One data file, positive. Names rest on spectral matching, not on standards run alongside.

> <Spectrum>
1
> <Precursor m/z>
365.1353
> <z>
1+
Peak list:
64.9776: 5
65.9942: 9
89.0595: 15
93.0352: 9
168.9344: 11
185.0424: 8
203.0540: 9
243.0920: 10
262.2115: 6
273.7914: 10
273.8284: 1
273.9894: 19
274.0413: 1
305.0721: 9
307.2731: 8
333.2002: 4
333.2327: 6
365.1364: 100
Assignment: Unknown.

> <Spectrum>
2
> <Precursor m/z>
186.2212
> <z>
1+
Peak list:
41.0392: 18 <C3H5+>
57.0703: 34 <C4H9+>
74.0961: 10 <C4H12N+>
130.1585: 51 <C8H20N+ loss of C4H8>
186.2207: 100 <C12H28N+ precursor>
Assignment: The ion is C12H28N+. Likely class: Organonitrogen compounds.

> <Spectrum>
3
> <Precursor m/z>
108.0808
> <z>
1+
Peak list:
41.0397: 14
57.9323: 1
62.9999: 1
65.0390: 16 <C5H5+ loss of C2H5N>
66.0454: 1
67.0552: 15
79.0553: 2
80.0493: 6 <C5H6N+ loss of C2H4>
81.0554: 2
92.0490: 9 <C6H6N+ loss of CH4>
93.0580: 6 <C6H7N+•>
108.0811: 100 <C7H10N+ precursor>
Assignment: 2,6-Dimethylpyridine, C7H9N, [M+H]+, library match (level 2). SMILES c1(C)cccc(C)n1 A positional isomer or stereoisomer could give the same spectrum. Class: Pyridines and derivatives. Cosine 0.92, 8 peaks.

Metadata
Source: Homo sapiens
Acquired on: 6545 Q-TOF LC/MS
Study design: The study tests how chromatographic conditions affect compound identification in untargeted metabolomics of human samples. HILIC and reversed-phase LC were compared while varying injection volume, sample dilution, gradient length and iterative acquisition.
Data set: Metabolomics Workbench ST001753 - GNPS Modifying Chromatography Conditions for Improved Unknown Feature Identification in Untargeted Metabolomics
